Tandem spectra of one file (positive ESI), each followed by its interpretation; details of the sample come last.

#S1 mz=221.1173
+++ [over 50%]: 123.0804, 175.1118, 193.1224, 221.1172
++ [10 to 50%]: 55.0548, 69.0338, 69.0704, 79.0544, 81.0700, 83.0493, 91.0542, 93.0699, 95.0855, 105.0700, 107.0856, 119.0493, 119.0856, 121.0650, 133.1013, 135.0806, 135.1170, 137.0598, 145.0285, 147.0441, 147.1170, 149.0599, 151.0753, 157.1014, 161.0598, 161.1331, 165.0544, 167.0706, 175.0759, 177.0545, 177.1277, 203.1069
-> Composition C13H17O3+; not identified further. Observed at 3.0 min.
Assigned peaks: 221.1172 C13H17O3+ (precursor); 203.1069 C13H15O2+ loss of H2O; 193.1224 C12H17O2+ loss of CO; 177.1277 C12H17O+ loss of CO2; 177.0545 C10H9O3+ loss of C3H8; 175.1118 C12H15O+ loss of CH2O2; 175.0759 C11H11O2+ loss of C2H6O; 167.0706 C9H11O3+ loss of C4H6; 165.0544 C9H9O3+ loss of C4H8; 161.0598 C10H9O2+ loss of C3H8O; 157.1014 C12H13+ loss of CH2O2 + H2O; 151.0753 C9H11O2+ loss of C4H6O; 149.0599 C9H9O2+ loss of C4H8O; 147.1170 C11H15+ loss of C2H2O3; 147.0441 C9H7O2+ loss of C4H10O; 137.0598 C8H9O2+ loss of C5H8O; 135.1170 C10H15+ loss of C3H2O3; 135.0806 C9H11O+ loss of C4H6O2; 133.1013 C10H13+ loss of C3H4O3; 123.0804 C8H11O+ loss of C5H6O2; 121.0650 C8H9O+ loss of C5H8O2; 119.0856 C9H11+ loss of C4H6O3; 119.0493 C8H7O+ loss of C5H10O2; 107.0856 C8H11+ loss of C5H6O3; 105.0700 C8H9+ loss of C5H8O3; 95.0855 C7H11+ loss of C6H6O3; 93.0699 C7H9+ loss of C6H8O3; 91.0542 C7H7+ loss of C6H10O3; 83.0493 C5H7O+ loss of C8H10O2; 81.0700 C6H9+ loss of C7H8O3; 79.0544 C6H7+ loss of C7H10O3; 69.0704 C5H9+ loss of C8H8O3; 69.0338 C4H5O+ loss of C9H12O2; 55.0548 C4H7+ loss of C9H10O3

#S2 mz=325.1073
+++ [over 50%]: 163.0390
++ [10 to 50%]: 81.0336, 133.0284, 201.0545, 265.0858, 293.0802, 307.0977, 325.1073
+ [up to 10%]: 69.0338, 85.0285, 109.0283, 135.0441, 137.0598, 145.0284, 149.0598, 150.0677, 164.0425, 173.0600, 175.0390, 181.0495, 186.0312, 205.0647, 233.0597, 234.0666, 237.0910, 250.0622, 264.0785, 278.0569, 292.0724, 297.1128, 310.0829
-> Composition C19H17O5+; not identified further. Observed at 3.0 min.
Assigned peaks: 325.1073 C19H17O5+ (precursor); 293.0802 C18H13O4+ loss of CH4O; 265.0858 C17H13O3+ loss of C2H4O2; 237.0910 C16H13O2+ loss of C3H4O3; 233.0597 C16H9O2+ loss of C3H8O3; 205.0647 C15H9O+ loss of C4H8O4; 201.0545 C12H9O3+ loss of C7H8O2; 181.0495 C9H9O4+ loss of C10H8O; 175.0390 C10H7O3+ loss of C9H10O2; 173.0600 C11H9O2+ loss of C8H8O3; 163.0390 C9H7O3+ loss of C10H10O2; 145.0284 C9H5O2+ loss of C10H12O3; 137.0598 C8H9O2+ loss of C11H8O3; 135.0441 C8H7O2+ loss of C11H10O3; 133.0284 C8H5O2+ loss of C11H12O3; 109.0283 C6H5O2+; 81.0336 C5H5O+

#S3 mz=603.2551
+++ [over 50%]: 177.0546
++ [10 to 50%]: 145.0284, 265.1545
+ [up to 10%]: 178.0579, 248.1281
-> Composition C30H39N2O11+; not identified further. Observed at 3.0 min.
Assigned peaks: 265.1545 C14H21N2O3+; 248.1281 C14H18NO3+; 177.0546 C10H9O3+; 145.0284 C9H5O2+

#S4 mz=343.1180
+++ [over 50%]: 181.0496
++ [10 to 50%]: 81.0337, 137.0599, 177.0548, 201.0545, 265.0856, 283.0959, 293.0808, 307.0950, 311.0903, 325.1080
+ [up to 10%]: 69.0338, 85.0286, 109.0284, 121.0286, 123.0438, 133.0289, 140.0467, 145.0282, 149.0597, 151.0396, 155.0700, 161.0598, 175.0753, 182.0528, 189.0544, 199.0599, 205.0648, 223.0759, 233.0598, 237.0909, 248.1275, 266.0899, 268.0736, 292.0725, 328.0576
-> Composition C19H19O6+; not identified further. Observed at 3.0 min.
Assigned peaks: 325.1080 C19H17O5+ loss of H2O; 311.0903 C18H15O5+ loss of CH4O; 293.0808 C18H13O4+ loss of CH6O2; 283.0959 C17H15O4+ loss of C2H4O2; 265.0856 C17H13O3+ loss of C2H6O3; 237.0909 C16H13O2+ loss of C3H6O4; 233.0598 C16H9O2+ loss of C3H10O4; 223.0759 C15H11O2+ loss of C4H8O4; 205.0648 C15H9O+ loss of C4H10O5; 201.0545 C12H9O3+ loss of C7H10O3; 199.0599 C9H11O5+ loss of C10H8O; 189.0544 C11H9O3+ loss of C8H10O3; 181.0496 C9H9O4+ loss of C10H10O2; 177.0548 C10H9O3+ loss of C9H10O3; 175.0753 C11H11O2+ loss of C8H8O4; 161.0598 C10H9O2+ loss of C9H10O4; 155.0700 C8H11O3+ loss of C11H8O3; 151.0396 C8H7O3+ loss of C11H12O3; 149.0597 C9H9O2+ loss of C10H10O4; 145.0282 C9H5O2+ loss of C10H14O4; 137.0599 C8H9O2+; 133.0289 C8H5O2+; 123.0438 C7H7O2+; 121.0286 C7H5O2+; 109.0284 C6H5O2+; 85.0286 C4H5O2+; 81.0337 C5H5O+; 69.0338 C4H5O+

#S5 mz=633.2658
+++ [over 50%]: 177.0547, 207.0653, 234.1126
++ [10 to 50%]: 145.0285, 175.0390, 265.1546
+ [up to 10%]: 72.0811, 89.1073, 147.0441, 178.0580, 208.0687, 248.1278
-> Composition C31H41N2O12+; not identified further. Observed at 3.0 min.
Assigned peaks: 265.1546 C14H21N2O3+; 248.1278 C14H18NO3+; 234.1126 C13H16NO3+; 207.0653 C11H11O4+; 177.0547 C10H9O3+; 175.0390 C10H7O3+; 145.0285 C9H5O2+

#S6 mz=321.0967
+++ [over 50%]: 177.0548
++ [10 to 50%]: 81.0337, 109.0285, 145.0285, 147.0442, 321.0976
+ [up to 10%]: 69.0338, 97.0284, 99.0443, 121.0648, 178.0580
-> Composition C16H17O7+; not identified further. Observed at 3.0 min.
Assigned peaks: 321.0976 C16H17O7+ (precursor); 177.0548 C10H9O3+ loss of C6H8O4; 147.0442 C9H7O2+ loss of C7H10O5; 145.0285 C9H5O2+ loss of C7H12O5; 121.0648 C8H9O+; 109.0285 C6H5O2+; 99.0443 C5H7O2+; 97.0284 C5H5O2+; 81.0337 C5H5O+; 69.0338 C4H5O+

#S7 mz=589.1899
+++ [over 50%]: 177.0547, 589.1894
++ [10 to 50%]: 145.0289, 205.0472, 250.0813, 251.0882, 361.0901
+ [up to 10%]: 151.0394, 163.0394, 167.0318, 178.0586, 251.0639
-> Ion C27H34NaO13+, likely [M+Na]+ of C27H34O13; structure open. Observed at 3.0 min.
Assigned peaks: 589.1894 C27H34NaO13+ (precursor); 361.0901 C16H18NaO8+; 251.0882 C11H16NaO5+; 250.0813 C11H15NaO5+•; 205.0472 C9H10NaO4+; 177.0547 C10H9O3+; 163.0394 C9H7O3+; 151.0394 C8H7O3+; 145.0289 C9H5O2+
Structure candidates for C27H34O13 [M+Na]+, most likely first: COc1cc(C=CC(=O)OCC2OC(Oc3c(OC)cc(CC(O)CO)cc3OC)C(O)C(O)C2O)ccc1O (in silico) 0.14; something else 0.86

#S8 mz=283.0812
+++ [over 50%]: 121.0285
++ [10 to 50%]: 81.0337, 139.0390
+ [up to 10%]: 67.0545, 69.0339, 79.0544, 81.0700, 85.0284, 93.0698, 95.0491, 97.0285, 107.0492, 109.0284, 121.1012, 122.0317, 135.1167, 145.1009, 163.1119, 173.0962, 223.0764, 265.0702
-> Composition C13H15O7+; not identified further. Observed at 3.1 min.
Assigned peaks: 265.0702 C13H13O6+ loss of H2O; 139.0390 C7H7O3+ loss of C6H8O4; 121.1012 C9H13+ loss of C4H2O7; 121.0285 C7H5O2+ loss of C6H10O5; 109.0284 C6H5O2+ loss of C7H10O5; 107.0492 C7H7O+ loss of C6H8O6; 97.0285 C5H5O2+ loss of C8H10O5; 95.0491 C6H7O+ loss of C7H8O6; 93.0698 C7H9+ loss of C6H6O7; 85.0284 C4H5O2+ loss of C9H10O5; 81.0700 C6H9+; 81.0337 C5H5O+; 67.0545 C5H7+

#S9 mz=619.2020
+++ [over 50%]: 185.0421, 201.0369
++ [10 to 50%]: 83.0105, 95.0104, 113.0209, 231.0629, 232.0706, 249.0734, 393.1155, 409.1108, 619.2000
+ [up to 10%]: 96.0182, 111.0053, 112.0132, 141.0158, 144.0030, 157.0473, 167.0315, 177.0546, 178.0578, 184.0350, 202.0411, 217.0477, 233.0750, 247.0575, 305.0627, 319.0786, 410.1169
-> Ion C28H36NaO14+, likely [M+Na]+ of C28H36O14; structure open. Observed at 3.1 min.
Assigned peaks: 619.2000 C28H36NaO14+ (precursor); 409.1108 C17H22NaO10+; 393.1155 C17H22NaO9+; 319.0786 C14H16NaO7+; 305.0627 C13H14NaO7+; 249.0734 C11H14NaO5+; 247.0575 C11H12NaO5+; 232.0706 C11H13NaO4+•; 231.0629 C11H12NaO4+; 217.0477 C10H10NaO4+; 201.0369 C6H10NaO6+; 185.0421 C6H10NaO5+; 177.0546 C10H9O3+; 167.0315 C6H8NaO4+; 157.0473 C5H10NaO4+; 113.0209 C3H6NaO3+; 111.0053 C3H4NaO3+; 95.0104 C3H4NaO2+; 83.0105 C2H4NaO2+

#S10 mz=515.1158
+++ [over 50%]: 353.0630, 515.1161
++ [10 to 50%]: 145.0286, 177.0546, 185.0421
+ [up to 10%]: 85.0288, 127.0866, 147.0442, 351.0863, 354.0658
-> Ion C23H24NaO12+, likely [M+Na]+ of C23H24O12; structure open. Observed at 3.2 min.
Assigned peaks: 515.1161 C23H24NaO12+ (precursor); 353.0630 C17H14NaO7+ loss of C6H10O5; 351.0863 C20H15O6+ loss of C3H9NaO6; 185.0421 C6H10NaO5+; 177.0546 C10H9O3+; 147.0442 C9H7O2+; 145.0286 C9H5O2+

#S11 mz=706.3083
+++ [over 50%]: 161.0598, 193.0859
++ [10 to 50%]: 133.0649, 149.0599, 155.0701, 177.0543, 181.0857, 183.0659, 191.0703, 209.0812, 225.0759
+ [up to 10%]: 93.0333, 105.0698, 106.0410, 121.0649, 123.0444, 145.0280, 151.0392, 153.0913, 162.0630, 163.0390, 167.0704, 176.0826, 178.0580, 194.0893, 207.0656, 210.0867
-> Ion C35H48NO14+, likely [M+NH4]+ of C35H44O14; structure open. Observed at 3.2 min.
Assigned peaks: 225.0759 C11H13O5+; 209.0812 C11H13O4+; 207.0656 C11H11O4+; 193.0859 C11H13O3+; 191.0703 C11H11O3+; 183.0659 C9H11O4+; 181.0857 C10H13O3+; 177.0543 C10H9O3+; 163.0390 C9H7O3+; 161.0598 C10H9O2+; 155.0701 C8H11O3+; 149.0599 C9H9O2+; 133.0649 C9H9O+; 121.0649 C8H9O+; 105.0698 C8H9+

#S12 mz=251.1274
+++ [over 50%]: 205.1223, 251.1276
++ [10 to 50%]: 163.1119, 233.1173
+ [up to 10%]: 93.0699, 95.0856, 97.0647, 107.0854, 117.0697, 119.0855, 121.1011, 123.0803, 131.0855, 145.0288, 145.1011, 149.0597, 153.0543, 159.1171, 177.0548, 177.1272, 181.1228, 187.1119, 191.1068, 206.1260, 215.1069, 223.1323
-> Ion C14H19O4+, likely [M+H]+ of C14H18O4; structure open. Observed at 3.2 min.
Assigned peaks: 251.1276 C14H19O4+ (precursor); 233.1173 C14H17O3+ loss of H2O; 223.1323 C13H19O3+ loss of CO; 215.1069 C14H15O2+ loss of 2 H2O; 205.1223 C13H17O2+ loss of CH2O2; 191.1068 C12H15O2+ loss of C2H4O2; 187.1119 C13H15O+ loss of CH2O2 + H2O; 177.1272 C12H17O+ loss of C2H2O3; 177.0548 C10H9O3+ loss of C4H10O; 163.1119 C11H15O+ loss of C3H4O3; 159.1171 C12H15+ loss of C2H4O4; 149.0597 C9H9O2+ loss of C5H10O2; 145.1011 C11H13+ loss of C3H6O4; 131.0855 C10H11+ loss of C4H8O4; 121.1011 C9H13+ loss of C5H6O4; 97.0647 C6H9O+ loss of C8H10O3; 95.0856 C7H11+ loss of C7H8O4; 93.0699 C7H9+ loss of C7H10O4
Structure candidates for C14H18O4 [M+H]+, most likely first: Penicillone A, CC1C2CCC(=O)C3C(=O)C1(C)C(=O)C(C)(O)C32 0.35; CC1(C)CC2CC(C(=O)O)=C3COC(=O)CC32C1 0.05; Hydroxy-spiciferinone, CCC1(C)C(=O)C=C2C(C)=C(C)OCC2(O)C1=O 0.04; something else 0.56

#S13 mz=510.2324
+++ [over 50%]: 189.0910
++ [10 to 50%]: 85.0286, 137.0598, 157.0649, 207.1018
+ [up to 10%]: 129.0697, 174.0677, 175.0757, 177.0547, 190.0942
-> Ion C25H36NO10+, likely [M+NH4]+ of C25H32O10; structure open. Observed at 3.2 min.
Assigned peaks: 207.1018 C12H15O3+; 189.0910 C12H13O2+; 177.0547 C10H9O3+; 175.0757 C11H11O2+; 157.0649 C11H9O+; 137.0598 C8H9O2+; 85.0286 C4H5O2+
Structure candidates for C25H32O10 [M+NH4]+, most likely first: COc1cc(C2c3cc(O)ccc3CC(CO)C2COC2OC(CO)C(O)C(O)C2O)ccc1O 0.06; Schizandriside, COc1cc(C2c3cc(O)c(OC)cc3CC(CO)C2COC2OCC(O)C(O)C2O)ccc1O 0.04; something else 0.90

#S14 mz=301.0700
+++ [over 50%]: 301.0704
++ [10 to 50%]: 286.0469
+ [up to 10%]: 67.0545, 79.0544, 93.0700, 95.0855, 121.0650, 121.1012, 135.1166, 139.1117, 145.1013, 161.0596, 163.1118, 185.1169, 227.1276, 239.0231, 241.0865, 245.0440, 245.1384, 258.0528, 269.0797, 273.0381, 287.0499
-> Composition C16H13O6+; not identified further. Observed at 3.2 min.
Assigned peaks: 301.0704 C16H13O6+ (precursor); 286.0469 C15H10O6+•; 258.0528 C14H10O5+•; 245.0440 C13H9O5+ loss of C3H4O; 121.0650 C8H9O+ loss of C8H4O5; 79.0544 C6H7+; 67.0545 C5H7+

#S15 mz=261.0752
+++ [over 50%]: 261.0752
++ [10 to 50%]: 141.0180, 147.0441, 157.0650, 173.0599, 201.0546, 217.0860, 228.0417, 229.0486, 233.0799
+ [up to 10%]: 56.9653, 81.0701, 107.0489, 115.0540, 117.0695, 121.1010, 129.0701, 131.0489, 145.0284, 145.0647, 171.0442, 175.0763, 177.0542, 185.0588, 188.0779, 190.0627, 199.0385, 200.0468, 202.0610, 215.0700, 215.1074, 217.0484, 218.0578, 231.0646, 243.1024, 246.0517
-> Ion C14H13O5+, likely [M+H]+ of C14H12O5; structure open. Observed at 3.2 min.
Assigned peaks: 261.0752 C14H13O5+ (precursor); 246.0517 C13H10O5+•; 233.0799 C13H13O4+ loss of CO; 231.0646 C13H11O4+ loss of CH2O; 229.0486 C13H9O4+ loss of CH4O; 228.0417 C13H8O4+•; 218.0578 C12H10O4+•; 217.0860 C13H13O3+ loss of CO2; 215.0700 C13H11O3+ loss of CH2O2; 201.0546 C12H9O3+ loss of C2H4O2; 200.0468 C12H8O3+•; 199.0385 C12H7O3+ loss of C2H6O2; 185.0588 C12H9O2+ loss of C2H4O3; 177.0542 C10H9O3+ loss of C4H4O2; 175.0763 C11H11O2+ loss of C3H2O3; 173.0599 C11H9O2+ loss of C3H4O3; 171.0442 C11H7O2+ loss of C3H6O3; 157.0650 C11H9O+ loss of C3H4O4; 147.0441 C9H7O2+ loss of C5H6O3; 145.0647 C10H9O+ loss of C4H4O4; 145.0284 C9H5O2+ loss of C5H8O3; 141.0180 C6H5O4+ loss of C8H8O; 131.0489 C9H7O+ loss of C5H6O4; 129.0701 C10H9+ loss of C4H4O5; 117.0695 C9H9+ loss of C5H4O5; 115.0540 C9H7+ loss of C5H6O5; 107.0489 C7H7O+ loss of C7H6O4; 81.0701 C6H9+ loss of C8H4O5
Structure candidates for C14H12O5 [M+H]+, most likely first: COc1cc2cc3c(cc2c(OC)c1O)COC3=O 0.13; something else 0.87

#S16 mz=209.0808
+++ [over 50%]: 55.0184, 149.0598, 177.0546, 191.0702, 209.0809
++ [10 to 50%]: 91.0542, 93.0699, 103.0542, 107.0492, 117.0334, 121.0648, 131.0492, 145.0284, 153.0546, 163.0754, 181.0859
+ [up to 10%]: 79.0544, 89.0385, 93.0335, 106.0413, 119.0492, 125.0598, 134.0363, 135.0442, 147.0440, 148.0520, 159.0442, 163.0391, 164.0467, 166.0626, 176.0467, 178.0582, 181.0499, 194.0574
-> Sinapaldehyde, C11H12O4, [M+H]+, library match (level 2). SMILES COc1cc(C=CC=O)cc(OC)c1O. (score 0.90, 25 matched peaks) Possibly an in-source product of S11. Observed at 3.2 min.
Assigned peaks: 209.0809 C11H13O4+ (precursor); 191.0702 C11H11O3+ loss of H2O; 177.0546 C10H9O3+ feruloyl acylium; 159.0442 C10H7O2+ loss of CH6O2; 153.0546 C8H9O3+ from *c1cc(OC)c(O)c(OC)c1; 149.0598 C9H9O2+ loss of C2H4O2; 147.0440 C9H7O2+ coumaroyl acylium; 145.0284 C9H5O2+ loss of C2H8O2; 131.0492 C9H7O+ loss of C2H6O3; 121.0648 C8H9O+ loss of C3H4O3; 119.0492 C8H7O+ loss of C3H6O3; 117.0334 C8H5O+ loss of C3H8O3; 107.0492 C7H7O+ loss of C4H6O3; 103.0542 C8H7+ loss of C3H6O4; 93.0699 C7H9+ loss of C4H4O4; 91.0542 C7H7+ benzyl/tropylium; 89.0385 C7H5+ loss of C4H8O4; 55.0184 C3H3O+ loss of C8H10O3

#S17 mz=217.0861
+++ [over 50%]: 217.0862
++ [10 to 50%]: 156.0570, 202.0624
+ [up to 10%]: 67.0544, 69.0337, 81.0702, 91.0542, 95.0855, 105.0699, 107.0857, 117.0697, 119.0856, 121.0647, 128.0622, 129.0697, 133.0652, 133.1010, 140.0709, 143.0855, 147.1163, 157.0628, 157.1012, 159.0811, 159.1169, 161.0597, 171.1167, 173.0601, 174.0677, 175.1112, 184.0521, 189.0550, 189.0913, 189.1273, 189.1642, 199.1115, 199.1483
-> Composition C13H13O3+; not identified further. Observed at 3.2 min.
Assigned peaks: 217.0862 C13H13O3+ (precursor); 202.0624 C12H10O3+•; 189.0913 C12H13O2+ loss of CO; 189.0550 C11H9O3+ loss of C2H4; 184.0521 C12H8O2+•; 161.0597 C10H9O2+ loss of C3H4O; 156.0570 C11H8O+•; 143.0855 C11H11+ loss of C2H2O3; 133.1010 C10H13+ loss of C3O3; 133.0652 C9H9O+ loss of C4H4O2; 129.0697 C10H9+ loss of C3H4O3; 128.0622 C10H8+•; 121.0647 C8H9O+ loss of C5H4O2; 119.0856 C9H11+ loss of C4H2O3; 117.0697 C9H9+ loss of C4H4O3; 105.0699 C8H9+ loss of C5H4O3; 91.0542 C7H7+ loss of C6H6O3; 81.0702 C6H9+ loss of C7H4O3; 69.0337 C4H5O+ loss of C9H8O2; 67.0544 C5H7+ loss of C8H6O3

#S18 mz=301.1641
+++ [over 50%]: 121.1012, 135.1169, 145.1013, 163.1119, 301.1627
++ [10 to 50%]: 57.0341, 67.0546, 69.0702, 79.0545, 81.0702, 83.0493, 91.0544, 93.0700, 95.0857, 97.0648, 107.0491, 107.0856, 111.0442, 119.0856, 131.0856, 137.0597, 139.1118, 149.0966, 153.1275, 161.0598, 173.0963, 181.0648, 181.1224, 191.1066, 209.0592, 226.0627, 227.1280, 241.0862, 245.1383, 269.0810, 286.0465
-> Composition C15H25O6+; not identified further. Observed at 3.2 min.
Assigned peaks: 301.1627 C15H25O6+ (precursor); 245.1383 C12H21O5+ loss of C3H4O; 227.1280 C12H19O4+ loss of C3H6O2; 191.1066 C12H15O2+ loss of C3H10O4; 181.1224 C11H17O2+ loss of C4H8O4; 173.0963 C12H13O+ loss of C3H12O5; 163.1119 C11H15O+ loss of C4H10O5; 161.0598 C10H9O2+ loss of C5H16O4; 153.1275 C10H17O+ loss of C5H8O5; 149.0966 C10H13O+ loss of C5H12O5; 145.1013 C11H13+ loss of C4H12O6; 139.1118 C9H15O+ loss of C6H10O5; 137.0597 C8H9O2+ loss of C7H16O4; 135.1169 C10H15+ loss of C5H10O6; 131.0856 C10H11+ loss of C5H14O6; 121.1012 C9H13+ loss of C6H12O6; 119.0856 C9H11+ loss of C6H14O6; 111.0442 C6H7O2+ loss of C9H18O4; 107.0856 C8H11+ loss of C7H14O6; 107.0491 C7H7O+ loss of C8H18O5; 97.0648 C6H9O+; 95.0857 C7H11+; 93.0700 C7H9+; 91.0544 C7H7+; 83.0493 C5H7O+; 81.0702 C6H9+; 79.0545 C6H7+; 69.0702 C5H9+; 67.0546 C5H7+; 57.0341 C3H5O+

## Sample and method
Source given for the study: C57BL/6N
Acquired on: Q Exactive
Extract: methanol-water (1:1)
Method: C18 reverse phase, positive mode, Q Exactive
Latitude and longitude as deposited: 42.06 N, 87.67 W
Time: post stress
Material: rodent bedding
Dataset: ONR Primary - Stool
Keywords: sleep, GNPS, ONR, Stool, Metabolomics
Repository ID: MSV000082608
